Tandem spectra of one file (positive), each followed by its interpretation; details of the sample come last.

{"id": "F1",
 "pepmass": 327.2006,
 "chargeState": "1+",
 "peaks": [[89.0596, 100, "C4H9O2+"], [117.0248, 2], [133.0858, 56, "C6H13O3+"], [177.1122, 12, "C8H17O4+"], [183.1132, 4], [327.2008, 3, "precursor"]]}
Call: [M+H]+ of C14H30O8: heptaethylene glycol, OCCOCCOCCOCCOCCOCCOCCO. Likely class: Organooxygen compounds. Confidence 0.97. RT = 194 s.
Candidates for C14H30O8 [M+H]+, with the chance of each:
  heptaethylene glycol, OCCOCCOCCOCCOCCOCCOCCO (97%)
  other (3%)

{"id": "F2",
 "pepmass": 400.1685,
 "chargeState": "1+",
 "peaks": [[95.8643, 2], [101.0591, 2], [111.0439, 3], [129.0552, 2], [158.1175, 3], [226.0321, 4, "C13H8NOS+"], [236.0946, 9], [237.1024, 4], [269.0737, 100, "C15H13N2OS+"], [270.0764, 5], [274.8641, 2], [295.0896, 12, "C17H15N2OS+"], [400.1682, 41, "precursor"]]}
Call: C21H26N3O3S+; most likely C21H25N3O3S as [M+H]+. No structure assigned. Likely class: Benzothiazepines. Confidence 0.99. RT = 199 s.
Candidates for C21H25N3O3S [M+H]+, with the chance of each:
  7-Hydroxy Quetiapine, OCCOCCN1CCN(C2=Nc3ccc(O)cc3Sc3ccccc32)CC1 (56%)
  Quetiapine Sulfoxide, [O-][S+]1c2ccccc2N=C(N2CCN(CCOCCO)CC2)c2ccccc21 (6%)
  OCCOCCN1CCN(C2=Nc3cc(O)ccc3Sc3ccccc32)CC1 (4%)
  other (34%)

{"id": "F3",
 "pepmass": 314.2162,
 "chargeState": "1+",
 "peaks": [[59.0496, 12, "C3H7O+"], [87.0439, 2], [89.0597, 100, "C4H9O2+"], [90.0631, 3], [103.0753, 3], [133.0858, 67, "C6H13O3+"], [147.1013, 8, "C7H15O3+"], [149.0600, 3], [177.1121, 13], [195.1215, 3], [297.1903, 24, "C13H29O7+"]]}
Call: C13H32NO7+; most likely C13H28O7 as [M+NH4]+. No structure assigned. Confidence 0.99. RT = 199 s.
Candidates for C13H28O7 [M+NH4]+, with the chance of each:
  hexaethylene glycol monomethyl ether, COCCOCCOCCOCCOCCOCCO (30%)
  OCCCOCCOCCOCCOCCOCCO (25%)
  CC(O)COCCOCCOCCOCCOCCO (7%)
  other (38%)

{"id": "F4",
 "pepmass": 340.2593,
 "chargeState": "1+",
 "peaks": [[69.0700, 2], [96.0807, 26, "C6H10N+"], [113.1074, 10, "C6H13N2+"], [114.0912, 26, "C6H12NO+"], [209.1646, 55, "C12H21N2O+"], [226.1913, 6, "C12H24N3O+"], [227.1754, 24, "C12H23N2O2+"], [322.2483, 100, "C18H32N3O2+"], [323.2513, 10], [340.2595, 92, "precursor"]]}
Call: Composition C18H34N3O3+; not identified further. Confidence 0.99. RT = 200 s

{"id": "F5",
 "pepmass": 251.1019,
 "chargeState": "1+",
 "peaks": [[53.9479, 6], [86.0968, 10], [88.0393, 50, "C3H6NO2+"], [94.0650, 52, "C6H8N+"], [130.0497, 15, "C5H8NO3+"], [145.0289, 16], [146.0600, 100, "C9H8NO+"], [158.0450, 31, "C6H8NO4+"], [174.0551, 53, "C10H8NO2+"], [177.0541, 76], [186.9202, 9], [192.0656, 15, "C10H10NO3+"], [211.1443, 15]]}
Call: Level 3: C12H14N2O4 | [M+H]+ | CC(=O)NC(CC(=O)c1ccccc1N)C(=O)O or isomer. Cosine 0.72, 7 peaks. RT = 201 s

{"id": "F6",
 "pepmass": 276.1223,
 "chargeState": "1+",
 "peaks": [[68.0498, 4, "C4H6N+"], [105.0335, 17, "C7H5O+"], [108.0807, 7, "C7H10N+"], [136.0756, 81, "C8H10NO+"], [154.0862, 100, "C8H12NO2+"], [197.8900, 3], [253.8803, 5], [276.1224, 34, "precursor"]]}
Call: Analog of Norcocaine (COC(=O)C1C2CCC(CC1OC(=O)c1ccccc1)N2); mass difference -14.0157, -CH2. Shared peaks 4, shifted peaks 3. So [M+H]+ of C15H17NO4. Suggests one CH2 fewer (demethylated form or lower homolog). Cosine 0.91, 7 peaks. RT = 213 s

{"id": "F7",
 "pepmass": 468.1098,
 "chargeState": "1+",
 "peaks": [[68.0373, 5], [70.0653, 10, "C4H8N+"], [75.0139, 6], [84.0806, 6, "C5H10N+"], [86.0968, 9, "C5H12N+"], [106.0494, 5, "C3H8NO3+"], [129.1022, 13, "C6H13N2O+"], [136.0757, 35, "C8H10NO+"], [145.9339, 6], [148.0507, 25, "C7H6N3O+"], [176.0816, 100, "C9H10N3O+"], [198.1019, 6], [388.1529, 100, "C19H23ClN5O2+"], [468.1095, 29, "precursor"]]}
Call: C19H23ClN5O5S+; most likely C19H22ClN5O5S as [M+H]+. No structure assigned. Likely class: Diazinanes. Confidence 0.92. RT = 214 s.
Candidates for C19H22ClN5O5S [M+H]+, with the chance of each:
  O=c1n(CCCN2CCN(c3ccc(OS(=O)(=O)O)c(Cl)c3)CC2)nc2ccccn12 (in silico) (13%)
  O=c1n(CCCN2CCN(c3ccc(Cl)c(OS(=O)(=O)O)c3)CC2)nc2ccccn12 (in silico) (8%)
  other (79%)

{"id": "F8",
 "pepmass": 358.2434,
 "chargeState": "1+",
 "peaks": [[59.0496, 3], [87.0442, 4], [89.0597, 100, "C4H9O2+"], [107.0703, 3], [133.0859, 59, "C6H13O3+"], [147.1015, 8, "C7H15O3+"], [177.1120, 21, "C8H17O4+"], [191.1270, 2], [195.1226, 6, "C8H19O5+"], [239.1496, 2], [283.1749, 3], [341.2163, 13, "C15H33O8+"]]}
Call: C15H36NO8+; most likely C15H32O8 as [M+NH4]+. No structure assigned. Confidence 1.00. RT = 215 s.
Candidates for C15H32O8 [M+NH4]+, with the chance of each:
  COCCOCCOCCOCCOCCOCCOCCO (30%)
  OCCCOCCOCCOCCOCCOCCOCCO (19%)
  CC(O)COCCOCCOCCOCCOCCOCCO (17%)
  CC(CO)OCCOCCOCCOCCOCCOCCO (in silico) (3%)
  other (31%)

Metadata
Species: Homo sapiens
MS platform: Q Exactive
Run details: material: serum (NIST SRM 1950); method: Kinetex 1.7 um C18; dose: dilution factor 1; extract: 80% ethanol
Title: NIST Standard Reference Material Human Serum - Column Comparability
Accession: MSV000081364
